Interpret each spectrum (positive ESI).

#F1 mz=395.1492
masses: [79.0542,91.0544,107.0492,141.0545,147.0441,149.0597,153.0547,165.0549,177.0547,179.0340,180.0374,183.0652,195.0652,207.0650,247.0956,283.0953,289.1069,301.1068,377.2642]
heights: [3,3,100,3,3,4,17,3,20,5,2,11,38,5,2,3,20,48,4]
annotation: [null,null,"C7H7O+",null,null,null,"C8H9O3+",null,"C10H9O3+","C9H7O4+",null,"C9H11O4+","C10H11O4+","C11H11O4+",null,null,"C16H17O5+","C17H17O5+ loss of C6H6O",null]
Annotation: The ion is C23H23O6+. Likely class: Diarylheptanoids. (p = 1.00). Retention 6.6 min.

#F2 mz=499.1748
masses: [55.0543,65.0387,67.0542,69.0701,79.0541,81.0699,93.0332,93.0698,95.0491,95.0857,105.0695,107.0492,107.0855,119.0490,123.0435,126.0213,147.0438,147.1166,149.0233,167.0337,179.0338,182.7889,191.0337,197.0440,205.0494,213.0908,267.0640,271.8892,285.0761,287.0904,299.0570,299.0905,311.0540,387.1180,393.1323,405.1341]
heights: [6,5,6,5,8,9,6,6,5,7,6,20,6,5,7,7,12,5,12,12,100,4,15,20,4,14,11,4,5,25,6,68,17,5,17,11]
annotation: ["C4H7+","C5H5+","C5H7+","C5H9+","C6H7+","C6H9+","C6H5O+","C7H9+","C6H7O+","C7H11+","C8H9+","C7H7O+","C8H11+","C8H7O+","C7H7O2+",null,"C9H7O2+","C11H15+","C8H5O3+","C8H7O4+","C9H7O4+",null,"C10H7O4+","C9H9O5+","C11H9O4+","C14H13O2+","C16H11O4+",null,"C16H13O5+","C16H15O5+",null,"C17H15O5+","C17H11O6+",null,"C23H21O6+","C24H21O6+ loss of C6H6O"]
Annotation: C30H27O7+; most likely C30H26O7 as [M+H]+. No structure assigned. Likely class: Diarylheptanoids. (p = 0.96). Retention 6.6 min.
Possible structures for C30H26O7 [M+H]+ (probability): COc1c(Cc2ccccc2O)c(O)c2c(c1Cc1ccccc1O)OC(c1ccc(O)cc1)CC2=O (in silico) 0.04 | COc1c(Cc2ccccc2O)c(O)c(Cc2ccccc2O)c(O)c1C(=O)C=Cc1cccc(O)c1 (in silico) 0.03 | COc1c(Cc2ccccc2O)c(O)c(Cc2ccccc2O)c2c1C(=O)CC(c1ccc(O)cc1)O2 (in silico) 0.03 | none of these 0.90

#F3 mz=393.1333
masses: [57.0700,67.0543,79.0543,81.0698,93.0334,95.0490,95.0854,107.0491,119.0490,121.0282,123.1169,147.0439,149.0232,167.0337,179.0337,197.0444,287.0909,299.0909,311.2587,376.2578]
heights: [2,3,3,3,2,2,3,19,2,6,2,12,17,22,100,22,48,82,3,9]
annotation: [null,null,null,null,null,null,null,"C7H7O+",null,"C7H5O2+",null,"C9H7O2+","C8H5O3+","C8H7O4+","C9H7O4+","C9H9O5+","C16H15O5+","C17H15O5+ loss of C6H6O",null,null]
Annotation: The ion is C23H21O6+. Likely class: Diarylheptanoids. (p = 1.00) Possibly an in-source product of F2. Retention 6.6 min.

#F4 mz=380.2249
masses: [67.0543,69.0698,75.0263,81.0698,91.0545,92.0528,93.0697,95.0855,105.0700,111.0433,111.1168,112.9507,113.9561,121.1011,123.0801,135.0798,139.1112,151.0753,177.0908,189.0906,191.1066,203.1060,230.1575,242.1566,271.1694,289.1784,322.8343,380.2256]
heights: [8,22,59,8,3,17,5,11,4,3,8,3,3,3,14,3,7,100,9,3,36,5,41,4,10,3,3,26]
annotation: ["C5H7+","C5H9+","C3H7S+","C6H9+",null,"C3H10NS+","C7H9+","C7H11+","C8H9+",null,"C8H15+",null,null,null,"C8H11O+",null,"C9H15O+","C9H11O2+","C11H13O2+",null,"C12H15O2+","C13H15O2+","C12H24NOS+","C13H24NOS+","C18H23O2+",null,null,"precursor"]
Annotation: C21H34NO3S+; most likely C21H33NO3S as [M+H]+. No structure assigned. Likely class: Benzopyrans. (p = 0.97). Retention 6.5 min.
Possible structures for C21H33NO3S [M+H]+ (probability): CSCCNC(=O)C(C)CCCC1(C)CCc2cc(O)c(C)c(C)c2O1 (in silico) 0.21 | none of these 0.79

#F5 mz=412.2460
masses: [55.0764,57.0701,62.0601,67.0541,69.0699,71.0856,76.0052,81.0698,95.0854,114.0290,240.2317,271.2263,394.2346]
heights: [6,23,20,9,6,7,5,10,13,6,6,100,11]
annotation: [null,"C4H9+","C2H8NO+","C5H7+","C5H9+","C5H11+",null,"C6H9+","C7H11+",null,"C15H30NO+","C16H31O3+","C18H37NO6P+ loss of H2O"]
Annotation: [M+H]+ of LPE 13:0, C18H38NO7P (rule-based lipid annotation). Retention 6.7 min.

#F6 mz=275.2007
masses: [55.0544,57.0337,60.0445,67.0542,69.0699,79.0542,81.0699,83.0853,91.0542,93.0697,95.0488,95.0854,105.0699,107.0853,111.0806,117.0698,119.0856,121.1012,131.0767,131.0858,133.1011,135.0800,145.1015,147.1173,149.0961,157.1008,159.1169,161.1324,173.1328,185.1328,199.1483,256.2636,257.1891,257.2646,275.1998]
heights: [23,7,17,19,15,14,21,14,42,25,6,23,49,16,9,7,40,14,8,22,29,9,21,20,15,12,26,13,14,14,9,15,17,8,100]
annotation: ["C4H7+","C3H5O+",null,"C5H7+","C5H9+","C6H7+","C6H9+","C6H11+","C7H7+","C7H9+","C6H7O+","C7H11+","C8H9+","C8H11+","C7H11O+","C9H9+","C9H11+","C9H13+",null,"C10H11+","C10H13+","C9H11O+","C11H13+","C11H15+","C10H13O+","C12H13+","C12H15+","C12H17+","C13H17+","C14H17+ loss of C4H10O2","C15H19+ loss of C3H8O2",null,"C18H25O+ loss of H2O",null,"precursor"]
Annotation: The ion is C18H27O2+. Likely class: Fatty Acyls. (p = 1.00). Retention 6.5 min.

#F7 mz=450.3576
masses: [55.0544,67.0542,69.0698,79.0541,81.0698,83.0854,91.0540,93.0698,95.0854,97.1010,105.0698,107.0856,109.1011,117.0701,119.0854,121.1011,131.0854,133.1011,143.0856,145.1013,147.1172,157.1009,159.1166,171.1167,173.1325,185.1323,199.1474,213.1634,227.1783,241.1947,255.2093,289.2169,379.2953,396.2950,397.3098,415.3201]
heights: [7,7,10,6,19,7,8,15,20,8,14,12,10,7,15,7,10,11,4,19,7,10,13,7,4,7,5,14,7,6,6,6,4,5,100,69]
annotation: ["C4H7+","C5H7+","C5H9+","C6H7+","C6H9+","C6H11+","C7H7+","C7H9+","C7H11+","C7H13+","C8H9+","C8H11+","C8H13+","C9H9+","C9H11+","C9H13+","C10H11+","C10H13+","C11H11+","C11H13+","C11H15+","C12H13+","C12H15+","C13H15+","C13H17+","C14H17+","C15H19+","C16H21+","C17H23+","C18H25+",null,"C19H29O2+",null,null,"C27H41O2+ loss of 2 H2O + NH3","C27H43O3+ loss of H2O + NH3"]
Annotation: The ion is C27H48NO4+. Likely class: Steroids and steroid derivatives. (p = 1.00). Retention 6.5 min.

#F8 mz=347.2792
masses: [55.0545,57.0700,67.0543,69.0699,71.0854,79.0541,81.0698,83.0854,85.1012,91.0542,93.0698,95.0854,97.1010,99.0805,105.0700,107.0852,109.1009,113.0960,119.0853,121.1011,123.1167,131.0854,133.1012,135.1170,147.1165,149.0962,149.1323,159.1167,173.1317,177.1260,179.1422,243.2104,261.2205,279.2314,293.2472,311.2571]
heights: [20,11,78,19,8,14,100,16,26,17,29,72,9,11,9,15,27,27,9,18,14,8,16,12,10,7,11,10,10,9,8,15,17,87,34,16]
annotation: ["C4H7+","C4H9+","C5H7+","C5H9+","C5H11+","C6H7+","C6H9+","C6H11+","C6H13+","C7H7+","C7H9+","C7H11+","C7H13+","C6H11O+","C8H9+","C8H11+","C8H13+","C7H13O+","C9H11+","C9H13+","C9H15+","C10H11+","C10H13+","C10H15+","C11H15+","C10H13O+","C11H17+","C12H15+","C13H17+",null,"C12H19O+","C18H27+","C18H29O+ loss of CH10O4","C18H31O2+ loss of CH8O3","C19H33O2+ loss of 3 H2O","C19H35O3+ loss of 2 H2O"]
Annotation: C19H39O5+; most likely C19H38O5 as [M+H]+. No structure assigned. Likely class: Fatty Acyls. (p = 0.99). Retention 6.5 min.
Possible structures for C19H38O5 [M+H]+ (probability): methyl (9S,12S,13S)-9,12,13-trihydroxyoctadecanoate, CCCCCC(O)C(O)CCC(O)CCCCCCCC(=O)OC 0.30 | methyl 9,10,13-trihydroxyoctadecanoate, CCCCCC(O)CCC(O)C(O)CCCCCCCC(=O)OC 0.05 | methyl 9,10,12-trihydroxyoctadecanoate, CCCCCCC(O)CC(O)C(O)CCCCCCCC(=O)OC 0.03 | CCCCCC(O)C(O)CC(O)CCCCCCCCC(=O)OC (in silico) 0.03 | none of these 0.59

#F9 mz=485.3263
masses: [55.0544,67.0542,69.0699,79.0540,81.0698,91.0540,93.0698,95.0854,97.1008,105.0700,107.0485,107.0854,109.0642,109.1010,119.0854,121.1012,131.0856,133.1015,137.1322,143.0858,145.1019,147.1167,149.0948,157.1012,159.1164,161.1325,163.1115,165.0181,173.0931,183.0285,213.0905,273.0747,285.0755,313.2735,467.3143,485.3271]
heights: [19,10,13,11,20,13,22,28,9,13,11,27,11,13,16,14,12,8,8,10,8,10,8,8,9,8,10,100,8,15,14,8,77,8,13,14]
annotation: ["C4H7+","C5H7+","C5H9+","C6H7+","C6H9+","C7H7+","C7H9+","C7H11+","C7H13+","C8H9+","C7H7O+","C8H11+","C7H9O+","C8H13+","C9H11+","C9H13+","C10H11+","C10H13+","C10H17+","C11H11+","C11H13+","C11H15+",null,"C12H13+","C12H15+","C12H17+","C11H15O+","C8H5O4+",null,"C8H7O5+","C14H13O2+","C15H13O5+",null,"C19H37O3+","C30H43O4+ loss of H2O","precursor"]
Annotation: The ion is C30H45O5+. (p = 0.99). Retention 6.3 min.

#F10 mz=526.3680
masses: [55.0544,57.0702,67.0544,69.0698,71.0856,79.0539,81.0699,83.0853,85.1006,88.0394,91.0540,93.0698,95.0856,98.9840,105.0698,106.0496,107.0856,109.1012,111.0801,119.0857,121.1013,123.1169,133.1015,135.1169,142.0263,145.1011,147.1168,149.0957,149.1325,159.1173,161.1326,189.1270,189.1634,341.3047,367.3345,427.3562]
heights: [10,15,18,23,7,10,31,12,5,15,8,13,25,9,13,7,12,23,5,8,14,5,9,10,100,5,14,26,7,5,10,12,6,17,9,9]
annotation: ["C4H7+","C4H9+","C5H7+","C5H9+","C5H11+","C6H7+","C6H9+","C6H11+","C6H13+","C3H6NO2+","C7H7+","C7H9+","C7H11+","H4O4P+","C8H9+",null,"C8H11+","C8H13+","C7H11O+","C9H11+","C9H13+","C9H15+","C10H13+","C10H15+","C2H9NO4P+","C11H13+","C11H15+","C10H13O+","C11H17+","C12H15+","C12H17+","C13H17O+","C14H21+",null,"C27H43+","C29H47O2+ loss of H6NO3P"]
Annotation: Level 4: C29H52NO5P | [M+H]+. Retention 6.7 min.

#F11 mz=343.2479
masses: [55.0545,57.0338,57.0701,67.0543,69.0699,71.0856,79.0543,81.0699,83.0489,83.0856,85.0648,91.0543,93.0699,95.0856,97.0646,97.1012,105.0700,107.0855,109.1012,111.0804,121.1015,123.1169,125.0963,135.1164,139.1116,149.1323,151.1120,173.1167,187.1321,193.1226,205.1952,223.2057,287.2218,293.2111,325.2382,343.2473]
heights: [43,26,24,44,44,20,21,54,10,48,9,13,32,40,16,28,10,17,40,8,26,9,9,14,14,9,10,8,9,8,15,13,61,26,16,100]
annotation: ["C4H7+","C3H5O+","C4H9+","C5H7+","C5H9+","C5H11+","C6H7+","C6H9+","C5H7O+","C6H11+","C5H9O+",null,"C7H9+","C7H11+","C6H9O+","C7H13+","C8H9+","C8H11+","C8H13+","C7H11O+","C9H13+","C9H15+","C8H13O+","C10H15+","C9H15O+","C11H17+",null,"C9H17O3+",null,null,null,null,null,null,null,"precursor"]
Annotation: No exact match. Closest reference: MG 16:1 ([M+H-H2O]+ 311.2581), shifted by +31.9898 (+O2). That gives C19H35O5+. Reads as two more oxygens. The link is tentative. Retention 6.7 min.

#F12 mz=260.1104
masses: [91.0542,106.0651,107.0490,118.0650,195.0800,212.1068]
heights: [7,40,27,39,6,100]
annotation: ["C7H7+","C7H8N+","C7H7O+","C8H8N+","C14H11O+ loss of CH7NS","C14H14NO+ loss of CH4S"]
Annotation: C15H18NOS+; most likely C15H17NOS as [M+H]+. No structure assigned. (p = 0.99). Retention 6.7 min.
Possible structures for C15H17NOS [M+H]+ (probability): CSCc1ccccc1NCc1ccccc1O (in silico) 0.20 | none of these 0.80

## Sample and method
Organism or sample type: Mus musculus
MS platform: Q Exactive
Study: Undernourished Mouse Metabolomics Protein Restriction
